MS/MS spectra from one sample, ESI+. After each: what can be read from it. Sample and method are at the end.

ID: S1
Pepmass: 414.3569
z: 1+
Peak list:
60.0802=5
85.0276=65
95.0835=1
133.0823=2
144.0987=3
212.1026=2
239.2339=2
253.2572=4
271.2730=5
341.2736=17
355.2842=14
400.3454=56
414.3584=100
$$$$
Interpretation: Fragments are those of a acylcarnitine. Mass fits CAR 17:0, C24H47NO4, as [M+H]+. The spectrum gives chain length, not branching or attachment site. It comes off at 2.5 min.
Assigned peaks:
414.3584 C24H48NO4+ precursor
355.2842 C21H39O4+ (C3H9N lost)
85.0276 C4H5O2+
60.0802 C3H10N+

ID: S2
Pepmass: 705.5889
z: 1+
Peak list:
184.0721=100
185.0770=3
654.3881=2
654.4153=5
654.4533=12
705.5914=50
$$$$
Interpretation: Lipid: SM 34:0;O2 (C39H81N2O6P, [M+H]+). Only the total of carbons and double bonds is known. It comes off at 2.5 min.
Assigned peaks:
705.5914 C39H82N2O6P+ precursor
184.0721 C5H15NO4P+

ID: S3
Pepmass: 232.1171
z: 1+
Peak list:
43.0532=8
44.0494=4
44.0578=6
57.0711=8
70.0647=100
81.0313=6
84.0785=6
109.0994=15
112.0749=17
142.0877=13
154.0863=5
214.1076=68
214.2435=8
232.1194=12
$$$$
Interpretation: The ion is C10H18NO5+. (p = 1.00). It comes off at 2.4 min.
Assigned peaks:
232.1194 C10H18NO5+ precursor
214.1076 C10H16NO4+ (H2O lost)
154.0863 C8H12NO2+ (C2H6O3 lost)
112.0749 C6H10NO+
109.0994 C8H13+
84.0785 C5H10N+
81.0313 C5H5O+
70.0647 C4H8N+
57.0711 C4H9+
44.0494 C2H6N+
43.0532 C3H7+

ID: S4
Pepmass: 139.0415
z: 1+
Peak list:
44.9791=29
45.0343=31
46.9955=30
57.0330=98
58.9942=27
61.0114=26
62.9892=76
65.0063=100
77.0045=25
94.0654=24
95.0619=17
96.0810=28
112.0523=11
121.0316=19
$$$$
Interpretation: Likely formula C4H10O3S ([M+H]+, ion C4H11O3S+). (p = 0.95). It comes off at 2.4 min.
Possible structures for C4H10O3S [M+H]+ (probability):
3-methylsulfinylpropane-1,2-diol, CS(=O)CC(O)CO (in silico): 8%
CC(O)C(O)[S+](C)[O-] (in silico): 5%
other: 87%
Assigned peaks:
121.0316 C4H9O2S+ (H2O lost)
77.0045 C2H5OS+ (C2H6O2 lost)
65.0063 CH5OS+ (C3H6O2 lost)
62.9892 CH3OS+ (C3H8O2 lost)
61.0114 C2H5S+ (C2H6O3 lost)
58.9942 C2H3S+ (C2H8O3 lost)
57.0330 C3H5O+ (CH6O2S lost)
46.9955 CH3S+ (C3H8O3 lost)
45.0343 C2H5O+ (C2H6O2S lost)
44.9791 CHS+ (C3H10O3 lost)

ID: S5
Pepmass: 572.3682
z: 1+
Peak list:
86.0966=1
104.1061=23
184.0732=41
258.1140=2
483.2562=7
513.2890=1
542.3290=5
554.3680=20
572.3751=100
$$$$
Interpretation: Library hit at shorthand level: LPC 22:4 | C30H54NO7P | [M+H]+. Class: lysophosphatidylcholine. It comes off at 2.9 min.
Assigned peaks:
572.3751 C30H55NO7P+ precursor
258.1140 C15H16NO3+
104.1061 C5H14NO+

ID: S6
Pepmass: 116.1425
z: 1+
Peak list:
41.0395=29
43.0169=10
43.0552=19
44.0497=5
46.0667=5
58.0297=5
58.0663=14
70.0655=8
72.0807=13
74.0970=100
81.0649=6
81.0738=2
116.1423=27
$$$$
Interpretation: Likely formula C7H17N ([M+H]+, ion C7H18N+). Class: Organonitrogen compounds. (p = 0.91). It comes off at 2.6 min.
Possible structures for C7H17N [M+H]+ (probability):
N,N-diethylpropan-2-amine, CCN(CC)C(C)C: 22%
CCCN(CC)CC: 11%
other: 67%
Assigned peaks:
116.1423 C7H18N+ precursor
74.0970 C4H12N+ (C3H6 lost)
72.0807 C4H10N+ (C3H8 lost)
58.0663 C3H8N+ (C4H10 lost)
46.0667 C2H8N+ (C5H10 lost)
44.0497 C2H6N+ (C5H12 lost)
43.0552 C3H7+ (C4H11N lost)
41.0395 C3H5+ (C4H13N lost)

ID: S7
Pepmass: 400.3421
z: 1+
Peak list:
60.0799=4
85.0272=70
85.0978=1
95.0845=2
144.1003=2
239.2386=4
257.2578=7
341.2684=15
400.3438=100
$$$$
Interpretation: The ion is C23H46NO4+. Class: Fatty Acyls. (p = 1.00). It comes off at 2.5 min.
Assigned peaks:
400.3438 C23H46NO4+ precursor
341.2684 C20H37O4+ (C3H9N lost)
239.2386 C16H31O+
85.0272 C4H5O2+
60.0799 C3H10N+

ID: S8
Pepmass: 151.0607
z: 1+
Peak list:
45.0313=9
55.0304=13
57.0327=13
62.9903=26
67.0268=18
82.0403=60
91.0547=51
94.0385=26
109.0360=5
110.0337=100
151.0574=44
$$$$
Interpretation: The ion is C6H7N4O+. Class: Imidazopyrimidines. (p = 1.00). It comes off at 2.4 min.
Assigned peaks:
110.0337 C4H4N3O+ (C2H3N lost)
94.0385 C4H4N3+ (C2H3NO lost)
82.0403 C3H4N3+ (C3H3NO lost)
57.0327 C3H5O+ (C3H2N4 lost)
55.0304 C2H3N2+ (C4H4N2O lost)

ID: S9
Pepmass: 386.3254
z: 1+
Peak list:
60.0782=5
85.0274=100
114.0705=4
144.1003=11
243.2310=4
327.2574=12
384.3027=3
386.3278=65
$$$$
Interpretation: The ion is C22H44NO4+. Class: Fatty Acyls. (p = 1.00). It comes off at 2.7 min.
Assigned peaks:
386.3278 C22H44NO4+ precursor
243.2310 C15H31O2+
144.1003 C7H14NO2+
85.0274 C4H5O2+

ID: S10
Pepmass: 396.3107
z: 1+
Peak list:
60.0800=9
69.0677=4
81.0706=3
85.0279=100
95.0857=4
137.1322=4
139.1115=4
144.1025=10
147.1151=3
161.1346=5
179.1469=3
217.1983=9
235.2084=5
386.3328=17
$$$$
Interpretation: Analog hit: CAR 18:2 | [M+H]+ | delta -28.0313 | -C2H4. Ion C23H42NO4+, neutral C23H41NO4. The scaffold is a hypothesis. It comes off at 2.6 min.
Assigned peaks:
147.1151 C11H15+
144.1025 C7H14NO2+
95.0857 C7H11+
85.0279 C4H5O2+
81.0706 C6H9+
69.0677 C5H9+
60.0800 C3H10N+

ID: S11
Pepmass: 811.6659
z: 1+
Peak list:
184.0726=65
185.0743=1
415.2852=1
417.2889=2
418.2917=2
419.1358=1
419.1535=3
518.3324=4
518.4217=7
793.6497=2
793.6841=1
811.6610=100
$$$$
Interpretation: Level 3: SM 42:3;O2 | C47H91N2O6P | [M+H]+. Only the total of carbons and double bonds is known. It comes off at 2.5 min.
Assigned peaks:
811.6610 C47H92N2O6P+ precursor
184.0726 C5H15NO4P+

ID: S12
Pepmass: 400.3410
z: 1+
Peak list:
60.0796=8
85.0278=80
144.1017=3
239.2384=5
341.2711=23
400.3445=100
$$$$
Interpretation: The ion is C23H46NO4+. Class: Fatty Acyls. (p = 1.00). It comes off at 2.5 min.
Assigned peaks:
400.3445 C23H46NO4+ precursor
341.2711 C20H37O4+ (C3H9N lost)
239.2384 C16H31O+
85.0278 C4H5O2+
60.0796 C3H10N+

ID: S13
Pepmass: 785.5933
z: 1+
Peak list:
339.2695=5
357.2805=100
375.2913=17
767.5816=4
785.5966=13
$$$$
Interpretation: The ion is C48H81O8+. Class: Steroids and steroid derivatives. (p = 0.94). It comes off at 2.4 min.
Possible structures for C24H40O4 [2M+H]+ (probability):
Deoxycholic acid, CC(CCC(=O)O)C1CCC2C3CCC4CC(O)CCC4(C)C3CC(O)C12C: 16%
CC(CCC(=O)O)C1CCC2C3CCC4CC(O)CCC4(C)C3C(O)CC12C: 7%
ChenoDeoxyCholic acid, CC(CCC(=O)O)C1CCC2C3C(O)CC4CC(O)CCC4(C)C3CCC12C: 7%
Hyodeoxycholic acid, CC(CCC(=O)O)C1CCC2C3CC(O)C4CC(O)CCC4(C)C3CCC12C: 5%
Isodeoxycholic acid, CC(CCC(=O)O)C1CCC2C3C(O)CC4CCCCC4(C)C3CC(O)C12C: 5%
other: 60%
Assigned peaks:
785.5966 C48H81O8+ precursor
375.2913 C24H39O3+
357.2805 C24H37O2+
339.2695 C24H35O+

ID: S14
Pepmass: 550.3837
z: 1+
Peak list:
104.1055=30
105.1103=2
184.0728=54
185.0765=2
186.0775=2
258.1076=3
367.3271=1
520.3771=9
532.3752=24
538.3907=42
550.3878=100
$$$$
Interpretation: Level 3: LPC 20:1 | C28H56NO7P | [M+H]+. Double-bond position and branching are not determined. It comes off at 2.9 min.
Assigned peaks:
550.3878 C28H57NO7P+ precursor
532.3752 C28H55NO6P+ (H2O lost)
520.3771 C27H55NO6P+ (CH2O lost)
258.1076 C8H21NO6P+
104.1055 C5H14NO+

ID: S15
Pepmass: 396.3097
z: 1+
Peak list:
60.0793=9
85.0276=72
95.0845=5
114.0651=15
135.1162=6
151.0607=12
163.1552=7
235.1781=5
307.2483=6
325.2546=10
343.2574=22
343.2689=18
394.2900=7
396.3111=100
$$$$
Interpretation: [M+H]+ of CAR 16:2, C23H41NO4 (rule-based lipid annotation). The chain is known only by its carbons and double bonds. It comes off at 2.7 min.
Assigned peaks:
396.3111 C23H42NO4+ precursor
325.2546 C23H33O+ (H9NO3 lost)
135.1162 C10H15+
95.0845 C7H11+
85.0276 C4H5O2+
60.0793 C3H10N+

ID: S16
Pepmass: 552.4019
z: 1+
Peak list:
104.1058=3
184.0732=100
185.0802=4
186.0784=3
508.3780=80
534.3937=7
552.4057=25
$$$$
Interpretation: LPC 20:0, C28H58NO7P, [M+H]+; lysophosphatidylcholine by its class-specific fragments. It comes off at 2.7 min.
Assigned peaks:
552.4057 C28H59NO7P+ precursor
534.3937 C28H57NO6P+ (H2O lost)
508.3780 C26H55NO6P+ (C2H4O lost)

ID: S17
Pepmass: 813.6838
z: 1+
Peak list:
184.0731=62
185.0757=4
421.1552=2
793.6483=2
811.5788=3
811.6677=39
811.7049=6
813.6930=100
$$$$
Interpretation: [M+H]+ of SM 42:2;O2, C47H93N2O6P (rule-based lipid annotation). Only the total of carbons and double bonds is known. It comes off at 2.6 min.

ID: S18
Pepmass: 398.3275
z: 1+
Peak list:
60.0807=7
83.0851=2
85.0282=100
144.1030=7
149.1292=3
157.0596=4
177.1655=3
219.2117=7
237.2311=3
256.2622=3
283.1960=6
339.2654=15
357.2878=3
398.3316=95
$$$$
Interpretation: Level 3: C23H43NO4 | [M+H]+ | CAR 16:1 or isomer. (acylcarnitine). It comes off at 2.6 min.
Assigned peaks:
144.1030 C7H14NO2+
85.0282 C4H5O2+

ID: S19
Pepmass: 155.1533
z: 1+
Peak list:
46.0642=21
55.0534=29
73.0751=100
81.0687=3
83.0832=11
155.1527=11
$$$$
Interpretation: The ion is C9H19N2+. Class: Organonitrogen compounds. (p = 0.99). It comes off at 2.6 min.
Assigned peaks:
155.1527 C9H19N2+ precursor
73.0751 C3H9N2+ (C6H10 lost)
55.0534 C4H7+
46.0642 C2H8N+

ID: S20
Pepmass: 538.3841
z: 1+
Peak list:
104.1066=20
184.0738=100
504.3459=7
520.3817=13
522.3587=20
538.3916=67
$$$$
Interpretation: LPC 19:0, C27H56NO7P, [M+H]+; lysophosphatidylcholine by its class-specific fragments. Branching and the place of the chain on the backbone are not determined. It comes off at 2.8 min.
Assigned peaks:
522.3587 C26H53NO7P+ (CH4 lost)
504.3459 C26H51NO6P+ (CH6O lost)
104.1066 C5H14NO+

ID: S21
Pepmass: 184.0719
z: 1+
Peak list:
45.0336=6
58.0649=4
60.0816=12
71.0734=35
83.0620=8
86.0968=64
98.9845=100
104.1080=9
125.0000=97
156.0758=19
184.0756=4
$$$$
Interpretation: Phosphocholine, C5H14NO4P, [M+H]+, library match (level 2). SMILES C[N+](C)(C)CCOP(=O)([O-])O. Belongs to Organic nitrogen compounds / Organonitrogen compounds. Possibly an in-source product of S20. It comes off at 2.8 min.
Assigned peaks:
125.0000 C2H6O4P+ (C3H9N lost)
104.1080 C5H14NO+ choline
98.9845 H4O4P+ (C5H11N lost)
86.0968 C5H12N+ (H3PO4 lost)
60.0816 C3H10N+ protonated trimethylamine
58.0649 C3H8N+ dimethyliminium
45.0336 C2H5O+

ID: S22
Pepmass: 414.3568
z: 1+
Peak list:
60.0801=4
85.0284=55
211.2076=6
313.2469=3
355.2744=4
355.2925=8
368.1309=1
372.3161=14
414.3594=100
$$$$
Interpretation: The ion is C24H48NO4+. Class: Fatty Acyls. (p = 0.97). It comes off at 2.6 min.
Assigned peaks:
414.3594 C24H48NO4+ precursor
85.0284 C4H5O2+
60.0801 C3H10N+

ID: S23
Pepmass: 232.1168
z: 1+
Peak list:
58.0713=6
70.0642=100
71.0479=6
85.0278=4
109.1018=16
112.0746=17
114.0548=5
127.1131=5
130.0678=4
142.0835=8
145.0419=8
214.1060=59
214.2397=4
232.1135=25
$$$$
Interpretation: The ion is C10H18NO5+. (p = 1.00). It comes off at 2.3 min.
Assigned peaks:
214.1060 C10H16NO4+ (H2O lost)
127.1131 C8H15O+
114.0548 C5H8NO2+
112.0746 C6H10NO+
109.1018 C8H13+
85.0278 C4H5O2+
71.0479 C4H7O+
70.0642 C4H8N+

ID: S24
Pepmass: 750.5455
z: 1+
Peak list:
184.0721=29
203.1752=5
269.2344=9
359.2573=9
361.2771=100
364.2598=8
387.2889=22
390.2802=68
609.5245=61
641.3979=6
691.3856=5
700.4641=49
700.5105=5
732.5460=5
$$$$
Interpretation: The ion is C43H77NO7P+. Class: Glycerophospholipids. (p = 0.99). It comes off at 2.1 min.
Assigned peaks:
609.5245 C41H69O3+
387.2889 C25H39O3+
359.2573 C23H35O3+
184.0721 C5H15NO4P+

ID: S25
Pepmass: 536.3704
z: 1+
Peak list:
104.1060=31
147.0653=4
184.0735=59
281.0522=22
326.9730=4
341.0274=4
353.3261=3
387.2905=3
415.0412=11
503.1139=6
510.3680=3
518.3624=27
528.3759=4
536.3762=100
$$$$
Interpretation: LPC 19:1, C27H54NO7P, [M+H]+; lysophosphatidylcholine by its class-specific fragments. Double-bond position and branching are not determined. It comes off at 2.9 min.
Assigned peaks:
518.3624 C27H53NO6P+ (H2O lost)
387.2905 C25H39O3+
147.0653 C6H11O4+
104.1060 C5H14NO+

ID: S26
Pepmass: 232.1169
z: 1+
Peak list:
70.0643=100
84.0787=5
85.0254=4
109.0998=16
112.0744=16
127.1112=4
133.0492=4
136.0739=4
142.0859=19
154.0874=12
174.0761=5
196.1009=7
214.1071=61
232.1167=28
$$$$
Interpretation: The ion is C10H18NO5+. (p = 1.00). It comes off at 2.3 min.
Assigned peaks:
232.1167 C10H18NO5+ precursor
214.1071 C10H16NO4+ (H2O lost)
174.0761 C7H12NO4+ (C3H6O lost)
154.0874 C8H12NO2+ (C2H6O3 lost)
142.0859 C7H12NO2+ (C3H6O3 lost)
136.0739 C8H10NO+ (C2H8O4 lost)
133.0492 C5H9O4+ (C5H9NO lost)
127.1112 C8H15O+
112.0744 C6H10NO+
109.0998 C8H13+
84.0787 C5H10N+
70.0643 C4H8N+

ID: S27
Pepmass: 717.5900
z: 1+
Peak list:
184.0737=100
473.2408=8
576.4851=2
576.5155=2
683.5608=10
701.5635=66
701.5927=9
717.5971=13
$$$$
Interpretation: Lipid: SM 35:1;O2 (C40H81N2O6P, [M+H]+). Only the total of carbons and double bonds is known. It comes off at 2.6 min.
Assigned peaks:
701.5635 C39H78N2O6P+ (CH4 lost)

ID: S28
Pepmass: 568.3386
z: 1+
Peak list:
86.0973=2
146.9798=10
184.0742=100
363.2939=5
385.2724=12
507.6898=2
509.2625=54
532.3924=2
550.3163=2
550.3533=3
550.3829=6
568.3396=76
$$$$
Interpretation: The ion is C28H52NNaO7P+. Class: Glycerophospholipids. Another ion of the same compound would help confirm this. (p = 0.97). It comes off at 2.7 min.
Assigned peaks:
568.3396 C28H52NNaO7P+ precursor
509.2625 C25H43NaO7P+ (C3H9N lost)
146.9798 C2H5NaO4P+

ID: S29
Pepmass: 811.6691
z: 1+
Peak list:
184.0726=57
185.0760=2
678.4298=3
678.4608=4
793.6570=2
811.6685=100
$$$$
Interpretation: sphingomyelin; SM 42:3;O2; C47H91N2O6P; [M+H]+. It comes off at 2.6 min.
Assigned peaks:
811.6685 C47H92N2O6P+ precursor
184.0726 C5H15NO4P+

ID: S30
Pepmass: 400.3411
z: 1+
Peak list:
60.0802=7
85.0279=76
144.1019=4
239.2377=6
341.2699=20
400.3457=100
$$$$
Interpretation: [M+H]+ of CAR 16:0, C23H45NO4; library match, given at the level the spectrum supports. Branching and the place of the chain on the backbone are not determined. Class: acylcarnitine. It comes off at 2.5 min.
Assigned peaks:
341.2699 C20H37O4+ (C3H9N lost)
239.2377 C16H31O+
144.1019 C7H14NO2+
85.0279 C4H5O2+
60.0802 C3H10N+

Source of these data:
Preparation in this study: UPLC-QTOF-MS of vinegar, positive mode.
Study design: Metabolites in vinegar were profiled by UPLC-QTOF-MS.
Run details: method: positive mode UPLC-QTOF; run type: pooled QC
Project: Analysis of metabolites in vinegar using UPLC-Qtof-MS
